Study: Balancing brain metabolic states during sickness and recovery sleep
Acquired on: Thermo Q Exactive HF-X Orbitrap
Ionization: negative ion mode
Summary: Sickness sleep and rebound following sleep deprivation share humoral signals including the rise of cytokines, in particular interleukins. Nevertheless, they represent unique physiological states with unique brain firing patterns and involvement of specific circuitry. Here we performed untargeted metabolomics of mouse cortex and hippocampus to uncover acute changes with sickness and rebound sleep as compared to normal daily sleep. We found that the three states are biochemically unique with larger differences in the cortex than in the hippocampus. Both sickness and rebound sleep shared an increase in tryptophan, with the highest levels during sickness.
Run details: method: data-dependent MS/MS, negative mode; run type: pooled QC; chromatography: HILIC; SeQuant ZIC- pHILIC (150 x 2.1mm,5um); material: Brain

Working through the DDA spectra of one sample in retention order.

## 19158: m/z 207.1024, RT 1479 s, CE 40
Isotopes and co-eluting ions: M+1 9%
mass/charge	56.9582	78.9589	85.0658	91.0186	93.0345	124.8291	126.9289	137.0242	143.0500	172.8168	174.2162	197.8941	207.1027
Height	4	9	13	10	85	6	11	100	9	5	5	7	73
ion	-	-	C5H9O-	-	C6H5O-	-	-	C7H5O3- loss of C5H10	C10H7O- loss of C2H8O2	-	-	-	C12H15O3- (precursor)
Likely formula C12H16O3 ([M-H]-, ion C12H15O3-). Class: Benzene and substituted derivatives.
Chance of each structure for C12H16O3 [M-H]-: Isoamyl salicylate, CC(C)CCOC(=O)c1ccccc1O: 36% | Amyl salicylate, CCCCCOC(=O)c1ccccc1O: 21% | 2-methylbutyl 2-hydroxybenzoate, CCC(C)COC(=O)c1ccccc1O: 4% | none of these: 39%

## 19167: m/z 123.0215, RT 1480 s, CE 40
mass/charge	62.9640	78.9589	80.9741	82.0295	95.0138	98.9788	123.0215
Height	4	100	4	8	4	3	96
ion	-	O3P- loss of C3H8	H2O3P- loss of C3H6	-	-	-	C3H8O3P- (precursor)
Likely formula C3H9O3P ([M-H]-, ion C3H8O3P-). Class: Organic phosphonic acids and derivatives.
Chance of each structure for C3H9O3P [M-H]-: propylphosphonic acid, CCCP(=O)(O)O: 28% | propan-2-ylphosphonic acid, CC(C)P(=O)(O)O: 9% | none of these: 63%

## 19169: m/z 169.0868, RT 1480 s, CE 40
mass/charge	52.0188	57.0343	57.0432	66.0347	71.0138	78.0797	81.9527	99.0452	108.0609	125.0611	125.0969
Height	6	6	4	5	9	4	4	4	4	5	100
ion	-	C3H5O-	-	-	C3H3O2- loss of C6H10O	-	-	C5H7O2- loss of C4H6O	-	C7H9O2- loss of C2H4O	C8H13O- loss of CO2
Likely formula C9H14O3 ([M-H]-, ion C9H13O3-).
Chance of each structure for C9H14O3 [M-H]-: CC(=O)C1CC(C(=O)O)C1(C)C: 7% | 2,2-dimethyl-4-oxocyclohexane-1-carboxylic acid, CC1(C)CC(=O)CCC1C(=O)O: 7% | 3,3-dimethyl-4-oxocyclohexane-1-carboxylic acid, CC1(C)CC(C(=O)O)CCC1=O: 5% | 2,2-dimethyl-5-oxocyclohexane-1-carboxylic acid, CC1(C)CCC(=O)CC1C(=O)O: 4% | 1-methyl-2-oxabicyclo[2.2.2]octane-3-carboxylic acid, CC12CCC(CC1)C(C(=O)O)O2: 3% | none of these: 74%

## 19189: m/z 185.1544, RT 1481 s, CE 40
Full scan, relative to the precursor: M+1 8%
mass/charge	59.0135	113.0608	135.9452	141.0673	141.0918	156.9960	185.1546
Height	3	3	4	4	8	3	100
ion	C2H3O2-	C6H9O2- loss of C5H12	-	-	C8H13O2- loss of C3H8	-	C11H21O2- (precursor)
Likely formula C11H22O2 ([M-H]-, ion C11H21O2-). Class: Fatty Acyls.

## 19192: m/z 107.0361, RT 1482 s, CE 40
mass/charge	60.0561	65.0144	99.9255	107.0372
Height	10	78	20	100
ion	-	C3HN2- loss of CH2N2	-	C4H3N4- (precursor)
Ion formula C4H3N4-; adduct and structure open. May be an in-source fragment.
